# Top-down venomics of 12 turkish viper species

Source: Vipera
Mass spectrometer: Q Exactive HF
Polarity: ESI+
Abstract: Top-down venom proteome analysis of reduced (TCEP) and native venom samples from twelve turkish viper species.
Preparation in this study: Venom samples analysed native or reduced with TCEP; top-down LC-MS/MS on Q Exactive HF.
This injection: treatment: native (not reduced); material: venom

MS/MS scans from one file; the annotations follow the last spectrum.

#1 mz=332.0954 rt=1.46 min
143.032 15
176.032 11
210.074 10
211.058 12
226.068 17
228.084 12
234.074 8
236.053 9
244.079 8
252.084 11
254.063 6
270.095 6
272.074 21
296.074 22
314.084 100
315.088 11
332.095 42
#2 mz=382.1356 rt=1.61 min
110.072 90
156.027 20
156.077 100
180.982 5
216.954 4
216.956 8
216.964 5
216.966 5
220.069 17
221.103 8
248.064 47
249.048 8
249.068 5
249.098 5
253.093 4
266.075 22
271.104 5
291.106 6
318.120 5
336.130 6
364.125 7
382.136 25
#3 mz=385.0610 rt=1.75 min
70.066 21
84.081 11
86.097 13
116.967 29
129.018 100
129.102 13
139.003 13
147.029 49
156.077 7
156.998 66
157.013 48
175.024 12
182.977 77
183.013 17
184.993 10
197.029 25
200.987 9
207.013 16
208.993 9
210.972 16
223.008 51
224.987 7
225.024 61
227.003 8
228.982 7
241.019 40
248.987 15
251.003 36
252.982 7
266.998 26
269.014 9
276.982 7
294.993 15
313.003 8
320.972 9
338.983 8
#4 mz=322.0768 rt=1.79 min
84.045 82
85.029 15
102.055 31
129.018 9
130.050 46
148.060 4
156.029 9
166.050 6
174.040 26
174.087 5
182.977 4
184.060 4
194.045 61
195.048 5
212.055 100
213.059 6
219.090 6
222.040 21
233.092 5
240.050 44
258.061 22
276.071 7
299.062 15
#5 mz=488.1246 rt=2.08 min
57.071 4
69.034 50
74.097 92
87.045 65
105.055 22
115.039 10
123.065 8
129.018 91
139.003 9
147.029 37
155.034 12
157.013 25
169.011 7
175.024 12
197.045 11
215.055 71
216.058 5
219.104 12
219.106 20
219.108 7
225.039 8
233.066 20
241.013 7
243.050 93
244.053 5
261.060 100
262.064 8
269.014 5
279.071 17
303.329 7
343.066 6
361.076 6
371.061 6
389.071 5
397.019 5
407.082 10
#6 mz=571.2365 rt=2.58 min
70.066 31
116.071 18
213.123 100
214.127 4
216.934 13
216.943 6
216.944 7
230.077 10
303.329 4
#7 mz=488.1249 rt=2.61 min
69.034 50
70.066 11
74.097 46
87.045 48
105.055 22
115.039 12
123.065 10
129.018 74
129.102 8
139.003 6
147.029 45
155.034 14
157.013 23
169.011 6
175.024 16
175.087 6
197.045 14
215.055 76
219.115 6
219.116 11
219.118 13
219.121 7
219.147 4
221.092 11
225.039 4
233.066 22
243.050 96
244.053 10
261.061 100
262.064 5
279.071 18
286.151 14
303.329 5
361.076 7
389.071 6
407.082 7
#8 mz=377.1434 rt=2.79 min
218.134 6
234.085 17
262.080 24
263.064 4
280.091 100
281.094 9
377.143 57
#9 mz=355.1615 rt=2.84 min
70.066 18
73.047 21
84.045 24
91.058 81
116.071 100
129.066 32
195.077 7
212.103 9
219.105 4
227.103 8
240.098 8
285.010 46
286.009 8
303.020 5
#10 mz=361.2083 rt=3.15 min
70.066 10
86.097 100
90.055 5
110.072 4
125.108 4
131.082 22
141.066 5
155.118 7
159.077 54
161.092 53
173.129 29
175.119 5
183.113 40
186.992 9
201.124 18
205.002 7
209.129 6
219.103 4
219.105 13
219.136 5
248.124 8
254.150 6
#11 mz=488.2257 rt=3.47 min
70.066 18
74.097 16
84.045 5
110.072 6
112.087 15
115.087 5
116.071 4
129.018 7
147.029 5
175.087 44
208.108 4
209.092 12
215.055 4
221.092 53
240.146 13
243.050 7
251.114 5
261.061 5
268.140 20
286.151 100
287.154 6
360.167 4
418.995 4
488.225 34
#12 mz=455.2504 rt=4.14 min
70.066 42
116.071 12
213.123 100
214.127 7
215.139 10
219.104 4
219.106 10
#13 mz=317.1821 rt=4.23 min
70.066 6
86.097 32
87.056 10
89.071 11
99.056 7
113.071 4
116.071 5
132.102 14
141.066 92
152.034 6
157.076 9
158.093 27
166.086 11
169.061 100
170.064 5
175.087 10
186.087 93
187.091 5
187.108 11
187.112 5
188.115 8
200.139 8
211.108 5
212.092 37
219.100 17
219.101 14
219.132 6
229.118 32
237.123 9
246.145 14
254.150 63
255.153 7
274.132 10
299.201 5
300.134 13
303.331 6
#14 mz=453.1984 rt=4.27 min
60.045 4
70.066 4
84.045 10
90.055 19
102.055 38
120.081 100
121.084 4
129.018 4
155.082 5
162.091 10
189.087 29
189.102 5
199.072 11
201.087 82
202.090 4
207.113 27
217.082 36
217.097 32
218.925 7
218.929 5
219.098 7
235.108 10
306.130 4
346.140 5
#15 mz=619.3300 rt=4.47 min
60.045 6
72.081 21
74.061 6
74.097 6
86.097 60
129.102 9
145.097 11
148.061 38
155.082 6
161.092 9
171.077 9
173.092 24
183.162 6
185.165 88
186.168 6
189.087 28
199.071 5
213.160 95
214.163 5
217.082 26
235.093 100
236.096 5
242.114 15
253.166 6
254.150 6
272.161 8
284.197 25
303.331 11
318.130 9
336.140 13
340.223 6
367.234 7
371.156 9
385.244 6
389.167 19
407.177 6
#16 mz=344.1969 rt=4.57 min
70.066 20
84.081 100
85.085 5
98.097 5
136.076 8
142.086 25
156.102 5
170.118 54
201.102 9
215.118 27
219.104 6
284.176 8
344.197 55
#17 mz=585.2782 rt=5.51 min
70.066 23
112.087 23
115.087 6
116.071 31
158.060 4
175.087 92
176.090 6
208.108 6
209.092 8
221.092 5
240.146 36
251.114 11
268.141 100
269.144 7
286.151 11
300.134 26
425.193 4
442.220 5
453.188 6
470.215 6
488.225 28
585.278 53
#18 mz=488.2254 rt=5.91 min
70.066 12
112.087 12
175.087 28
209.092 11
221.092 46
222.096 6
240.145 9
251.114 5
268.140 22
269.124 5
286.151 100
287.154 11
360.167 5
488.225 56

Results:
1 (332.0954): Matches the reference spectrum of N-acetylneuraminate. Formula C11H19NO9, ion [M+Na]+, structure CC(=O)NC1C(O)CC(O)(C(=O)O)OC1C(O)C(O)CO.
Peak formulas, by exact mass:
143.032 = C4H8NaO4+
210.074 = C8H13NNaO4+
211.058 = C8H12NaO5+
226.068 = C8H13NNaO5+
228.084 = C8H15NNaO5+
244.079 = C8H15NNaO6+ (C3H4O3 lost)
252.084 = C10H15NNaO5+ (CH4O4 lost)
254.063 = C9H13NNaO6+ (C2H6O3 lost)
270.095 = C10H17NNaO6+ (CH2O3 lost)
272.074 = C9H15NNaO7+ (C2H4O2 lost)
314.084 = C11H17NNaO8+ (H2O lost)
332.095 = precursor
2 (382.1356): C15H20N5O7+; most likely C15H19N5O7 as [M+H]+. No structure assigned.
Peak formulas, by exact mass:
110.072 = C5H8N3+
156.077 = C6H10N3O2+
221.103 = C10H13N4O2+
248.064 = C8H12N2O7+•
249.098 = C11H13N4O3+
253.093 = C10H13N4O4+
271.104 = C10H15N4O5+
318.120 = C14H16N5O4+ (CH2O2 + H2O lost)
336.130 = C14H18N5O5+ (CH2O2 lost)
364.125 = C15H18N5O6+ (H2O lost)
382.136 = precursor
Chance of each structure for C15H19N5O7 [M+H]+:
O=C(O)CC(NC(=O)C1CCC(=O)N1)C(=O)NC(Cc1cnc[nH]1)C(=O)O (in silico) 0.12
other 0.88
3 (385.0610): Best formula C12H16O14 as [M+H]+; not identified further.
Peak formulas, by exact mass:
129.018 = C5H5O4+
147.029 = C5H7O5+
156.998 = C2H5O8+
157.013 = C6H5O5+
175.024 = C6H7O6+
182.977 = C3H3O9+
183.013 = C4H7O8+
184.993 = C3H5O9+
197.029 = C5H9O8+
200.987 = C3H5O10+
207.013 = C6H7O8+
208.993 = C5H5O9+
210.972 = C4H3O10+
223.008 = C6H7O9+
224.987 = C5H5O10+
225.024 = C6H9O9+
227.003 = C5H7O10+
228.982 = C4H5O11+
241.019 = C6H9O10+
248.987 = C7H5O10+
251.003 = C7H7O10+
252.982 = C6H5O11+
266.998 = C7H7O11+
269.014 = C7H9O11+
294.993 = C8H7O12+ (C4H10O2 lost)
313.003 = C8H9O13+ (C4H8O lost)
4 (322.0768): C11H16NO10+; most likely C11H15NO10 as [M+H]+. No structure assigned. Class: Carboxylic acids and derivatives.
Peak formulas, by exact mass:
84.045 = C4H6NO+
85.029 = C4H5O2+
102.055 = C4H8NO2+
129.018 = C5H5O4+
130.050 = C5H8NO3+
148.060 = C5H10NO4+
156.029 = C6H6NO4+
166.050 = C8H8NO3+
174.040 = C6H8NO5+
182.977 = C3H3O9+
184.060 = C8H10NO4+
194.045 = C9H8NO4+
212.055 = C9H10NO5+
222.040 = C10H8NO5+
240.050 = C10H10NO6+ (CH6O4 lost)
258.061 = C10H12NO7+ (CH2O2 + H2O lost)
276.071 = C10H14NO8+ (CH2O2 lost)
Chance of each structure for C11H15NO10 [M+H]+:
O=C(O)CCC(NC(=O)CC(O)(CC(=O)O)C(=O)O)C(=O)O 0.30
O=C(O)CCC(NC(=O)C(O)(CC(=O)O)CC(=O)O)C(=O)O 0.23
NC(CCC(=O)O)C(=O)OC(CC(=O)O)(CC(=O)O)C(=O)O 0.05
other 0.42
5 (488.1246): Composition C16H26NO16+; not identified further. Class: Carboxylic acids and derivatives.
Peak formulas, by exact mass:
57.071 = C4H9+
69.034 = C4H5O+
87.045 = C4H7O2+
105.055 = C4H9O3+
115.039 = C5H7O3+
123.065 = C4H11O4+
129.018 = C5H5O4+
147.029 = C5H7O5+
155.034 = C7H7O4+
157.013 = C6H5O5+
175.024 = C6H7O6+
197.045 = C9H9O5+
215.055 = C9H11O6+
225.039 = C10H9O6+
233.066 = C9H13O7+
243.050 = C10H11O7+
261.060 = C10H13O8+
269.014 = C7H9O11+
279.071 = C10H15O9+
343.066 = C14H15O10+
361.076 = C14H17O11+
371.061 = C15H15O11+
389.071 = C15H17O12+ (CH9NO4 lost)
407.082 = C15H19O13+ (CH7NO3 lost)
6 (571.2365): C23H35N6O11+; most likely C23H34N6O11 as [M+H]+. No structure assigned. Class: Polypeptides.
Peak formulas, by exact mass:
70.066 = C4H8N+
116.071 = C5H10NO2+
213.123 = C10H17N2O3+
230.077 = C8H12N3O5+
Chance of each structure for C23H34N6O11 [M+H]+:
NC(=O)CC(NC(=O)C(N)CC(=O)O)C(=O)NC(CCC(=O)O)C(=O)N1CCCC1C(=O)N1CCCC1C(=O)O (in silico) 0.19
other 0.81
7 (488.1249): Composition C16H26NO16+; not identified further. Class: Carboxylic acids and derivatives.
Peak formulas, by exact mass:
69.034 = C4H5O+
87.045 = C4H7O2+
105.055 = C4H9O3+
115.039 = C5H7O3+
123.065 = C4H11O4+
129.018 = C5H5O4+
147.029 = C5H7O5+
155.034 = C7H7O4+
157.013 = C6H5O5+
175.024 = C6H7O6+
197.045 = C9H9O5+
215.055 = C9H11O6+
225.039 = C10H9O6+
233.066 = C9H13O7+
243.050 = C10H11O7+
261.061 = C10H13O8+
279.071 = C10H15O9+
361.076 = C14H17O11+
389.071 = C15H17O12+ (CH9NO4 lost)
407.082 = C15H19O13+ (CH7NO3 lost)
8 (377.1434): C15H22N4NaO6+; most likely C15H22N4O6 as [M+Na]+. No structure assigned. Class: Polypeptides.
Peak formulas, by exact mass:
234.085 = C9H13N3NaO3+
262.080 = C10H13N3NaO4+
263.064 = C10H12N2NaO5+
280.091 = C10H15N3NaO5+ (C5H7NO lost)
377.143 = precursor
Chance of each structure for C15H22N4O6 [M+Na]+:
NC(=O)CCC(NC(=O)C1CCC(=O)N1)C(=O)N1CCCC1C(=O)O (in silico) 0.19
other 0.81
9 (355.1615): C15H23N4O6+; most likely C15H22N4O6 as [M+H]+. No structure assigned.
Peak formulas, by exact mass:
70.066 = C4H8N+
84.045 = C4H6NO+
116.071 = C5H10NO2+
129.066 = C5H9N2O2+
195.077 = C9H11N2O3+
212.103 = C9H14N3O3+
227.103 = C10H15N2O4+
240.098 = C10H14N3O4+
Chance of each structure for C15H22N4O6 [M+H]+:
NC(=O)CCC(NC(=O)C1CCC(=O)N1)C(=O)N1CCCC1C(=O)O (in silico) 0.11
other 0.89
10 (361.2083): C15H29N4O6+; most likely C15H28N4O6 as [M+H]+. No structure assigned. Class: Polypeptides.
Peak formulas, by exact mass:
70.066 = C4H8N+
86.097 = C5H12N+
90.055 = C3H8NO2+
110.072 = C5H8N3+
125.108 = C7H13N2+
131.082 = C5H11N2O2+
141.066 = C6H9N2O2+
155.118 = C8H15N2O+
159.077 = C6H11N2O3+
161.092 = C6H13N2O3+
173.129 = C8H17N2O2+
175.119 = C6H15N4O2+
183.113 = C9H15N2O2+
201.124 = C9H17N2O3+
209.129 = C11H17N2O2+
248.124 = C9H18N3O5+
254.150 = C12H20N3O3+
Chance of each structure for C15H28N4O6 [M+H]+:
CC(C)CC(N)C(=O)NC(CO)C(=O)NC(C)C(=O)NC(C)C(=O)O (in silico) 0.05
CCC(C)C(N)C(=O)NC(CO)C(=O)NC(C)C(=O)NC(C)C(=O)O (in silico) 0.05
other 0.90
11 (488.2257): C22H30N7O6+; most likely C22H29N7O6 as [M+H]+. No structure assigned.
Peak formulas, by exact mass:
70.066 = C4H8N+
74.097 = C4H12N+
84.045 = C4H6NO+
110.072 = C5H8N3+
112.087 = C5H10N3+
115.087 = C5H11N2O+
116.071 = C5H10NO2+
129.018 = C5H5O4+
147.029 = C5H7O5+
175.087 = C10H11N2O+
208.108 = C10H14N3O2+
209.092 = C10H13N2O3+
215.055 = C9H11O6+
221.092 = C11H13N2O3+
240.146 = C10H18N5O2+
251.114 = C11H15N4O3+
268.140 = C11H18N5O3+
286.151 = C11H20N5O4+
360.167 = C17H22N5O4+
488.225 = precursor
Chance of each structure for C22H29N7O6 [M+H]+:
N=C(N)NCCCC(NC(=O)C1CCC(=O)N1)C(=O)NC(Cc1c[nH]c2ccc(O)cc12)C(=O)O (in silico) 0.21
other 0.79
12 (455.2504): C21H35N4O7+; most likely C21H34N4O7 as [M+H]+. No structure assigned.
Peak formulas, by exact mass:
70.066 = C4H8N+
116.071 = C5H10NO2+
213.123 = C10H17N2O3+
215.139 = C10H19N2O3+
13 (317.1821): C13H25N4O5+; most likely C13H24N4O5 as [M+H]+. No structure assigned. Class: Polypeptides.
Peak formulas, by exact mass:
70.066 = C4H8N+
86.097 = C5H12N+
87.056 = C3H7N2O+
89.071 = C3H9N2O+
99.056 = C4H7N2O+
113.071 = C5H9N2O+
116.071 = C5H10NO2+
132.102 = C6H14NO2+
141.066 = C6H9N2O2+
152.034 = C7H6NO3+
157.076 = C10H9N2+
158.093 = C6H12N3O2+
166.086 = C9H12NO2+
169.061 = C7H9N2O3+
175.087 = C10H11N2O+
186.087 = C7H12N3O3+
187.108 = C8H15N2O3+
200.139 = C9H18N3O2+
211.108 = C10H15N2O3+
212.092 = C10H14NO4+
219.100 = C11H13N3O2+•
219.101 = C11H13N3O2+•
229.118 = C10H17N2O4+ (C3H8N2O lost)
237.123 = C12H17N2O3+ (CH8N2O2 lost)
246.145 = C10H20N3O4+ (C3H5NO lost)
254.150 = C12H20N3O3+ (CH5NO2 lost)
Chance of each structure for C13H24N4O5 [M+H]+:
Ala-Asn-Leu, CC(C)CC(NC(=O)C(CC(N)=O)NC(=O)C(C)N)C(=O)O 0.14
Ala-Asn-Ile, CCC(C)C(NC(=O)C(CC(N)=O)NC(=O)C(C)N)C(=O)O 0.07
other 0.79
14 (453.1984): C20H29N4O8+; most likely C20H28N4O8 as [M+H]+. No structure assigned.
Peak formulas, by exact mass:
60.045 = C2H6NO+
70.066 = C4H8N+
84.045 = C4H6NO+
90.055 = C3H8NO2+
102.055 = C4H8NO2+
120.081 = C8H10N+
129.018 = C5H5O4+
155.082 = C7H11N2O2+
162.091 = C10H12NO+
189.087 = C7H13N2O4+
189.102 = C11H13N2O+
199.072 = C8H11N2O4+
201.087 = C8H13N2O4+
207.113 = C11H15N2O2+
217.082 = C8H13N2O5+
217.097 = C12H13N2O2+
219.098 = C8H15N2O5+
235.108 = C12H15N2O3+
306.130 = C11H20N3O7+
346.140 = C17H20N3O5+
Chance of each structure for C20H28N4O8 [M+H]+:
CC(NC(=O)C(CCC(=O)O)NC(=O)C(CO)NC(=O)C(N)Cc1ccccc1)C(=O)O (in silico) 0.15
other 0.85
15 (619.3300): C26H47N6O11+; most likely C26H46N6O11 as [M+H]+. No structure assigned. Class: Polypeptides.
Peak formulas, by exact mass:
60.045 = C2H6NO+
72.081 = C4H10N+
74.061 = C3H8NO+
74.097 = C4H12N+
86.097 = C5H12N+
129.102 = C6H13N2O+
145.097 = C6H13N2O2+
148.061 = C5H10NO4+
155.082 = C7H11N2O2+
161.092 = C6H13N2O3+
171.077 = C7H11N2O3+
173.092 = C7H13N2O3+
185.165 = C10H21N2O+
189.087 = C7H13N2O4+
199.071 = C8H11N2O4+
213.160 = C11H21N2O2+
217.082 = C8H13N2O5+
235.093 = C8H15N2O6+
242.114 = C10H16N3O4+
253.166 = C12H21N4O2+
254.150 = C12H20N3O3+
272.161 = C12H22N3O4+
284.197 = C14H26N3O3+
318.130 = C12H20N3O7+
336.140 = C12H22N3O8+
340.223 = C17H30N3O4+
389.167 = C15H25N4O8+
407.177 = C15H27N4O9+
16 (344.1969): C19H26N3O3+; most likely C19H25N3O3 as [M+H]+. No structure assigned.
Peak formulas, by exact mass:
70.066 = C4H8N+
84.081 = C5H10N+
98.097 = C6H12N+
136.076 = C8H10NO+
142.086 = C7H12NO2+
156.102 = C8H14NO2+
170.118 = C9H16NO2+
201.102 = C12H13N2O+
215.118 = C13H15N2O+
284.176 = C17H22N3O+ (C2H4O2 lost)
344.197 = precursor
17 (585.2782): C27H37N8O7+; most likely C27H36N8O7 as [M+H]+. No structure assigned. Class: Polypeptides.
Peak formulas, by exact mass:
70.066 = C4H8N+
112.087 = C5H10N3+
115.087 = C5H11N2O+
116.071 = C5H10NO2+
158.060 = C10H8NO+
175.087 = C10H11N2O+
208.108 = C10H14N3O2+
209.092 = C10H13N2O3+
221.092 = C11H13N2O3+
240.146 = C10H18N5O2+
251.114 = C11H15N4O3+
268.141 = C11H18N5O3+
286.151 = C11H20N5O4+
300.134 = C16H18N3O3+
425.193 = C21H25N6O4+
442.220 = C21H28N7O4+
453.188 = C22H25N6O5+
470.215 = C22H28N7O5+
488.225 = C22H30N7O6+ (C5H7NO lost)
585.278 = precursor
Chance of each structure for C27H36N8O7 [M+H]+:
N=C(N)NCCCC(NC(=O)C1CCC(=O)N1)C(=O)NC(Cc1c[nH]c2ccc(O)cc12)C(=O)N1CCCC1C(=O)O (in silico) 0.21
other 0.79
18 (488.2254): C22H30N7O6+; most likely C22H29N7O6 as [M+H]+. No structure assigned.
Peak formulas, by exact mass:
70.066 = C4H8N+
112.087 = C5H10N3+
175.087 = C10H11N2O+
209.092 = C10H13N2O3+
221.092 = C11H13N2O3+
251.114 = C11H15N4O3+
268.140 = C11H18N5O3+
269.124 = C11H17N4O4+
286.151 = C11H20N5O4+
360.167 = C17H22N5O4+
488.225 = precursor
Chance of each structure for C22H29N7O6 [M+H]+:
N=C(N)NCCCC(NC(=O)C1CCC(=O)N1)C(=O)NC(Cc1c[nH]c2ccc(O)cc12)C(=O)O (in silico) 0.21
other 0.79
